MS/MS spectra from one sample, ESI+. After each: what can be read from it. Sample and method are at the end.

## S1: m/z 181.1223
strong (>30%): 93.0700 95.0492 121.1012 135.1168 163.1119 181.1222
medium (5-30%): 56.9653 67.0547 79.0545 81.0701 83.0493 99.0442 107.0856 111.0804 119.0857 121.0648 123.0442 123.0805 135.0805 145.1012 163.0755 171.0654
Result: Ion formula C11H17O2+; adduct and structure open. RT = 2.8 min.
Assigned peaks: 67.0547 = C5H7+; 79.0545 = C6H7+; 81.0701 = C6H9+; 83.0493 = C5H7O+; 93.0700 = C7H9+; 95.0492 = C6H7O+; 99.0442 = C5H7O2+; 107.0856 = C8H11+; 111.0804 = C7H11O+; 119.0857 = C9H11+; 121.0648 = C8H9O+; 123.0442 = C7H7O2+; 135.0805 = C9H11O+; 135.1168 = C10H15+; 145.1012 = C11H13+; 163.1119 = C11H15O+; 181.1222 = precursor

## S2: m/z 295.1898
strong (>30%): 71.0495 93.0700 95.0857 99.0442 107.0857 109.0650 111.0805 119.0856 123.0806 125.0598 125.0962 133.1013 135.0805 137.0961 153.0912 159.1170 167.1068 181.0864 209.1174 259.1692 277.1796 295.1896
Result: C17H27O4+; most likely C17H26O4 as [M+H]+. No structure assigned. RT = 2.7 min.
Assigned peaks: 71.0495 = C4H7O+; 93.0700 = C7H9+; 95.0857 = C7H11+; 99.0442 = C5H7O2+; 107.0857 = C8H11+; 109.0650 = C7H9O+; 111.0805 = C7H11O+; 119.0856 = C9H11+; 125.0598 = C7H9O2+; 135.0805 = C9H11O+; 137.0961 = C9H13O+; 153.0912 = C9H13O2+; 159.1170 = C12H15+; 167.1068 = C10H15O2+; 181.0864 = C10H13O3+; 209.1174 = C12H17O3+; 259.1692 = C17H23O2+; 277.1796 = C17H25O3+; 295.1896 = precursor

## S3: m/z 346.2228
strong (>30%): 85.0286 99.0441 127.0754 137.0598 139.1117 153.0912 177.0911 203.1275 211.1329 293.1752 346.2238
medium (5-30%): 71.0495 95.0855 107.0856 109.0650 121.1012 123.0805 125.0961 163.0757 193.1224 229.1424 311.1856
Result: Lipid: CAR 10:1;O2 (C17H31NO6, [M+H]+). RT = 2.7 min.
Assigned peaks: 71.0495 = C4H7O+; 85.0286 = C4H5O2+; 95.0855 = C7H11+; 99.0441 = C5H7O2+; 107.0856 = C8H11+; 109.0650 = C7H9O+; 127.0754 = C7H11O2+; 137.0598 = C8H9O2+; 139.1117 = C9H15O+; 153.0912 = C9H13O2+; 163.0757 = C10H11O2+; 177.0911 = C11H13O2+; 203.1275 = C10H19O4+; 211.1329 = C12H19O3+; 229.1424 = C12H21O4+; 293.1752 = C17H25O4+; 311.1856 = C17H27O5+; 346.2238 = precursor

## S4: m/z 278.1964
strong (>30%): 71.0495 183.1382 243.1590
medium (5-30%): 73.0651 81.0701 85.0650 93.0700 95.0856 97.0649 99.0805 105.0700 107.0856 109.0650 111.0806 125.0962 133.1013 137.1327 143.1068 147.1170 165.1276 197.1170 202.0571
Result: C13H28NO5+; most likely C13H24O5 as [M+NH4]+. No structure assigned. RT = 2.7 min.
Assigned peaks: 71.0495 = C4H7O+; 73.0651 = C4H9O+; 81.0701 = C6H9+; 85.0650 = C5H9O+; 93.0700 = C7H9+; 95.0856 = C7H11+; 97.0649 = C6H9O+; 99.0805 = C6H11O+; 105.0700 = C8H9+; 107.0856 = C8H11+; 109.0650 = C7H9O+; 111.0806 = C7H11O+; 137.1327 = C10H17+; 143.1068 = C8H15O2+; 147.1170 = C11H15+; 165.1276 = C11H17O+; 183.1382 = C11H19O2+; 197.1170 = C11H17O3+; 243.1590 = C13H23O4+

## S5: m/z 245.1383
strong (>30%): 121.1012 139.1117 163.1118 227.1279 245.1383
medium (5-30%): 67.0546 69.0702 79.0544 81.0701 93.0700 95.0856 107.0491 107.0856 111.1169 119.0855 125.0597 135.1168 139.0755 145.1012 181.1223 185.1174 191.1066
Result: C12H21O5+; most likely C12H20O5 as [M+H]+. No structure assigned. RT = 2.9 min.
Structure candidates for C12H20O5 [M+H]+, most likely first: Pandangolide 1a, CC1CCCCCC(O)C(=O)C(O)CC(=O)O1, p=0.09; 6-[5-(carboxymethyl)oxolan-2-yl]hexanoic acid, O=C(O)CCCCCC1CCC(CC(=O)O)O1, p=0.05; O=C(O)CCCCCCCC1OC(=O)CC1O, p=0.03; other, p=0.83
Assigned peaks: 67.0546 = C5H7+; 69.0702 = C5H9+; 79.0544 = C6H7+; 81.0701 = C6H9+; 93.0700 = C7H9+; 95.0856 = C7H11+; 107.0491 = C7H7O+; 107.0856 = C8H11+; 111.1169 = C8H15+; 119.0855 = C9H11+; 125.0597 = C7H9O2+; 135.1168 = C10H15+; 139.0755 = C8H11O2+; 139.1117 = C9H15O+; 145.1012 = C11H13+; 163.1118 = C11H15O+; 181.1223 = C11H17O2+; 185.1174 = C10H17O3+; 191.1066 = C12H15O2+; 227.1279 = C12H19O4+; 245.1383 = precursor

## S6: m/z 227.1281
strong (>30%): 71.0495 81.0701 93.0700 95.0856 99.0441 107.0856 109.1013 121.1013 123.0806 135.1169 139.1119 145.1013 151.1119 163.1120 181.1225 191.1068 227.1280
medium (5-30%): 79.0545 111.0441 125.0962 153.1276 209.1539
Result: Ion formula C12H19O4+; adduct and structure open. RT = 2.8 min.
Assigned peaks: 71.0495 = C4H7O+; 79.0545 = C6H7+; 81.0701 = C6H9+; 93.0700 = C7H9+; 95.0856 = C7H11+; 99.0441 = C5H7O2+; 107.0856 = C8H11+; 109.1013 = C8H13+; 111.0441 = C6H7O2+; 135.1169 = C10H15+; 139.1119 = C9H15O+; 145.1013 = C11H13+; 151.1119 = C10H15O+; 153.1276 = C10H17O+; 163.1120 = C11H15O+; 181.1225 = C11H17O2+; 191.1068 = C12H15O2+; 227.1280 = precursor

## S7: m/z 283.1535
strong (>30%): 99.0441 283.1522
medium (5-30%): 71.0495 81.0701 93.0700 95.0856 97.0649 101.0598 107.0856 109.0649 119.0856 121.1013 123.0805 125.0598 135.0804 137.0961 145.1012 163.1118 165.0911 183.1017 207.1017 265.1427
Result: Ion formula C15H23O5+; adduct and structure open. RT = 2.7 min.
Assigned peaks: 71.0495 = C4H7O+; 81.0701 = C6H9+; 93.0700 = C7H9+; 95.0856 = C7H11+; 97.0649 = C6H9O+; 99.0441 = C5H7O2+; 101.0598 = C5H9O2+; 107.0856 = C8H11+; 109.0649 = C7H9O+; 119.0856 = C9H11+; 125.0598 = C7H9O2+; 135.0804 = C9H11O+; 137.0961 = C9H13O+; 145.1012 = C11H13+; 163.1118 = C11H15O+; 165.0911 = C10H13O2+; 183.1017 = C10H15O3+; 207.1017 = C12H15O3+; 265.1427 = C15H21O4+; 283.1522 = precursor

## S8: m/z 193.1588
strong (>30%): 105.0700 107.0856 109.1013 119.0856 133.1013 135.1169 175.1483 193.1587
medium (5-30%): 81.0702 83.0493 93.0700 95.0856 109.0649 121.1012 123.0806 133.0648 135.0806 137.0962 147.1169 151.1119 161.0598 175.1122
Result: Ion formula C13H21O+; adduct and structure open. RT = 2.7 min.
Assigned peaks: 81.0702 = C6H9+; 83.0493 = C5H7O+; 93.0700 = C7H9+; 95.0856 = C7H11+; 105.0700 = C8H9+; 107.0856 = C8H11+; 109.0649 = C7H9O+; 109.1013 = C8H13+; 119.0856 = C9H11+; 135.0806 = C9H11O+; 135.1169 = C10H15+; 137.0962 = C9H13O+; 147.1169 = C11H15+; 151.1119 = C10H15O+; 175.1483 = C13H19+; 193.1587 = precursor

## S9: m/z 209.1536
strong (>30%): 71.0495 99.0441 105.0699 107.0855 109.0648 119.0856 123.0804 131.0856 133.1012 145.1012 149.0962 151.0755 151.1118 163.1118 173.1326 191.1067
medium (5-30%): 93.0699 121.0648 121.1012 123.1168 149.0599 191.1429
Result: Ion formula C13H21O2+; adduct and structure open. RT = 2.9 min.
Assigned peaks: 71.0495 = C4H7O+; 93.0699 = C7H9+; 99.0441 = C5H7O2+; 105.0699 = C8H9+; 107.0855 = C8H11+; 109.0648 = C7H9O+; 119.0856 = C9H11+; 121.0648 = C8H9O+; 123.1168 = C9H15+; 131.0856 = C10H11+; 145.1012 = C11H13+; 149.0962 = C10H13O+; 151.0755 = C9H11O2+; 151.1118 = C10H15O+; 163.1118 = C11H15O+; 173.1326 = C13H17+; 191.1429 = C13H19O+

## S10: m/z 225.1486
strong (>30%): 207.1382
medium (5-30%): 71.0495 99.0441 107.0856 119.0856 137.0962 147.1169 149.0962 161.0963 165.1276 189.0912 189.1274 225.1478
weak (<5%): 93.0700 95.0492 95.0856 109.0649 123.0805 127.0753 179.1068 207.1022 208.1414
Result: C13H21O3+; most likely C13H20O3 as [M+H]+. No structure assigned. RT = 2.7 min.
Assigned peaks: 71.0495 = C4H7O+; 93.0700 = C7H9+; 95.0492 = C6H7O+; 95.0856 = C7H11+; 99.0441 = C5H7O2+; 107.0856 = C8H11+; 109.0649 = C7H9O+; 119.0856 = C9H11+; 127.0753 = C7H11O2+; 137.0962 = C9H13O+; 147.1169 = C11H15+; 149.0962 = C10H13O+; 161.0963 = C11H13O+; 165.1276 = C11H17O+; 179.1068 = C11H15O2+; 189.1274 = C13H17O+; 207.1382 = C13H19O2+; 225.1478 = precursor

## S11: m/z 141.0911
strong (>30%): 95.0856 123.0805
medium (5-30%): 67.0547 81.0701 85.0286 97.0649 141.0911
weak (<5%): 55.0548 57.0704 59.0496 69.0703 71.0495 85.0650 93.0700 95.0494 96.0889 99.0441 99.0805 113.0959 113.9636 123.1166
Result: Ion formula C8H13O2+; adduct and structure open. RT = 2.9 min.
Assigned peaks: 57.0704 = C4H9+; 59.0496 = C3H7O+; 67.0547 = C5H7+; 81.0701 = C6H9+; 85.0286 = C4H5O2+; 93.0700 = C7H9+; 95.0856 = C7H11+; 97.0649 = C6H9O+; 141.0911 = precursor

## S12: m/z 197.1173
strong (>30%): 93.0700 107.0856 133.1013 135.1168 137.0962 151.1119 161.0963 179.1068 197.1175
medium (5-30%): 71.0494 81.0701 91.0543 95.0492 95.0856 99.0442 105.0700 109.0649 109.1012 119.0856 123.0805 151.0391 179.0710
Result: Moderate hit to Loliolide, CC1(C)CC(O)CC2(C)OC(=O)C=C12; C11H16O3 as [M+H]+. The formula is firmer than the structure. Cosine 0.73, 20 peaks. RT = 2.6 min.
Assigned peaks: 81.0701 = C6H9+; 91.0543 = C7H7+; 93.0700 = C7H9+; 95.0492 = C6H7O+; 95.0856 = C7H11+; 99.0442 = C5H7O2+; 105.0700 = C8H9+; 107.0856 = C8H11+; 109.0649 = C7H9O+; 109.1012 = C8H13+; 119.0856 = C9H11+; 135.1168 = C10H15+; 137.0962 = C9H13O+; 151.1119 = C10H15O+; 161.0963 = C11H13O+; 179.1068 = C11H15O2+; 197.1175 = precursor

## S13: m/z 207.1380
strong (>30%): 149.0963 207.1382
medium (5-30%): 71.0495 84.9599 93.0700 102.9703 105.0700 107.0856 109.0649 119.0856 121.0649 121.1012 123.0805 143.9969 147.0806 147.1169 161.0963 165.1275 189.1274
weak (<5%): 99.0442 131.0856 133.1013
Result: Ion formula C13H19O2+; adduct and structure open. RT = 2.6 min.
Assigned peaks: 71.0495 = C4H7O+; 93.0700 = C7H9+; 99.0442 = C5H7O2+; 105.0700 = C8H9+; 107.0856 = C8H11+; 109.0649 = C7H9O+; 119.0856 = C9H11+; 121.0649 = C8H9O+; 131.0856 = C10H11+; 147.0806 = C10H11O+; 147.1169 = C11H15+; 149.0963 = C10H13O+; 161.0963 = C11H13O+; 165.1275 = C11H17O+; 189.1274 = C13H17O+; 207.1382 = precursor

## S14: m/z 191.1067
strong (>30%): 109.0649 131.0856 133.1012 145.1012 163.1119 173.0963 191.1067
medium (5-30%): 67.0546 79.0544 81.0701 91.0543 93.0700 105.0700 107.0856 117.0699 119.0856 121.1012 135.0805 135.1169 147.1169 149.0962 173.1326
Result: Ion formula C12H15O2+; adduct and structure open. RT = 3.0 min.
Assigned peaks: 67.0546 = C5H7+; 79.0544 = C6H7+; 81.0701 = C6H9+; 91.0543 = C7H7+; 93.0700 = C7H9+; 105.0700 = C8H9+; 107.0856 = C8H11+; 109.0649 = C7H9O+; 117.0699 = C9H9+; 119.0856 = C9H11+; 131.0856 = C10H11+; 135.0805 = C9H11O+; 135.1169 = C10H15+; 145.1012 = C11H13+; 147.1169 = C11H15+; 149.0962 = C10H13O+; 163.1119 = C11H15O+; 173.0963 = C12H13O+; 191.1067 = precursor

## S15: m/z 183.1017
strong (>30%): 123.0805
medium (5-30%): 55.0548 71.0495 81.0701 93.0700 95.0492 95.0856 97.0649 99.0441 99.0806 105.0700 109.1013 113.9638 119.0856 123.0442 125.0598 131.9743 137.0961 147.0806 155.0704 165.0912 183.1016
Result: Ion formula C10H15O3+; adduct and structure open. RT = 2.8 min.
Assigned peaks: 55.0548 = C4H7+; 71.0495 = C4H7O+; 81.0701 = C6H9+; 93.0700 = C7H9+; 95.0492 = C6H7O+; 95.0856 = C7H11+; 97.0649 = C6H9O+; 99.0441 = C5H7O2+; 99.0806 = C6H11O+; 105.0700 = C8H9+; 109.1013 = C8H13+; 119.0856 = C9H11+; 123.0442 = C7H7O2+; 125.0598 = C7H9O2+; 137.0961 = C9H13O+; 147.0806 = C10H11O+; 155.0704 = C8H11O3+; 165.0912 = C10H13O2+; 183.1016 = precursor

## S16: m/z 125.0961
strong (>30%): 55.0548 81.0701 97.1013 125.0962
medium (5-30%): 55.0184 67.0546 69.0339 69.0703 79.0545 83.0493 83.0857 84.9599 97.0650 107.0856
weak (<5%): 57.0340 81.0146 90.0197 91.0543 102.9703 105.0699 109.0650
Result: Ion formula C8H13O+; adduct and structure open. RT = 2.8 min.
Assigned peaks: 55.0184 = C3H3O+; 55.0548 = C4H7+; 67.0546 = C5H7+; 69.0339 = C4H5O+; 69.0703 = C5H9+; 79.0545 = C6H7+; 81.0701 = C6H9+; 83.0493 = C5H7O+; 83.0857 = C6H11+; 97.0650 = C6H9O+; 97.1013 = C7H13+; 107.0856 = C8H11+

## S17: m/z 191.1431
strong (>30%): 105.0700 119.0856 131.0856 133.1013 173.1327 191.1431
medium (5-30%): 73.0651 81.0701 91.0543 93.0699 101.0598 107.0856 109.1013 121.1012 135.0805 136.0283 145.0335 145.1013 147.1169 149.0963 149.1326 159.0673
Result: Ion formula C13H19O+; adduct and structure open. RT = 2.7 min.
Assigned peaks: 73.0651 = C4H9O+; 81.0701 = C6H9+; 91.0543 = C7H7+; 93.0699 = C7H9+; 105.0700 = C8H9+; 107.0856 = C8H11+; 109.1013 = C8H13+; 119.0856 = C9H11+; 131.0856 = C10H11+; 135.0805 = C9H11O+; 145.1013 = C11H13+; 147.1169 = C11H15+; 149.0963 = C10H13O+; 149.1326 = C11H17+; 173.1327 = C13H17+; 191.1431 = precursor

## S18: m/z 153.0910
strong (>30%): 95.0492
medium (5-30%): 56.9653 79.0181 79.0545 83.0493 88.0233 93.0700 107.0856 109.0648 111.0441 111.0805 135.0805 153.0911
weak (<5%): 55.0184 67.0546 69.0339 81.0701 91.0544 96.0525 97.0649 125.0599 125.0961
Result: Ion formula C9H13O2+; adduct and structure open. RT = 3.0 min.
Assigned peaks: 79.0181 = C5H3O+; 79.0545 = C6H7+; 81.0701 = C6H9+; 83.0493 = C5H7O+; 93.0700 = C7H9+; 95.0492 = C6H7O+; 107.0856 = C8H11+; 109.0648 = C7H9O+; 111.0441 = C6H7O2+; 111.0805 = C7H11O+; 135.0805 = C9H11O+; 153.0911 = precursor

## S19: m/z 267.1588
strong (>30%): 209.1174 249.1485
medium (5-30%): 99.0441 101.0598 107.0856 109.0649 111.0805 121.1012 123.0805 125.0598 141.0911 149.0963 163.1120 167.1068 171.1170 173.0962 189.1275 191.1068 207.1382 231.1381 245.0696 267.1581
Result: Ion formula C15H23O4+; adduct and structure open. RT = 2.7 min.
Assigned peaks: 99.0441 = C5H7O2+; 101.0598 = C5H9O2+; 107.0856 = C8H11+; 109.0649 = C7H9O+; 111.0805 = C7H11O+; 125.0598 = C7H9O2+; 141.0911 = C8H13O2+; 149.0963 = C10H13O+; 163.1120 = C11H15O+; 167.1068 = C10H15O2+; 171.1170 = C13H15+; 173.0962 = C12H13O+; 189.1275 = C13H17O+; 191.1068 = C12H15O2+; 207.1382 = C13H19O2+; 209.1174 = C12H17O3+; 231.1381 = C15H19O2+; 249.1485 = C15H21O3+; 267.1581 = precursor

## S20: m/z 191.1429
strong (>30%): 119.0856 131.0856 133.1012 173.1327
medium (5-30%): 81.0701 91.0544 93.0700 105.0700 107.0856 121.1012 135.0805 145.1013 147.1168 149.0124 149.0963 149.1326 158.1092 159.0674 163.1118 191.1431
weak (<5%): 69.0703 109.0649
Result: Ion formula C13H19O+; adduct and structure open. RT = 3.0 min.
Assigned peaks: 69.0703 = C5H9+; 81.0701 = C6H9+; 91.0544 = C7H7+; 93.0700 = C7H9+; 105.0700 = C8H9+; 107.0856 = C8H11+; 109.0649 = C7H9O+; 119.0856 = C9H11+; 131.0856 = C10H11+; 135.0805 = C9H11O+; 145.1013 = C11H13+; 147.1168 = C11H15+; 149.0963 = C10H13O+; 149.1326 = C11H17+; 163.1118 = C11H15O+; 173.1327 = C13H17+; 191.1431 = precursor

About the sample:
Organism: Homo sapiens
Acquired on: Q Exactive
Clinical group: healthy
Extract: ethanol-water (9:1)
Material: vagina
Method: C18 positive ESI, Q Exactive
Data set: Amerindians UrbanizationGradient
Tags: feces, urine, skin, urban
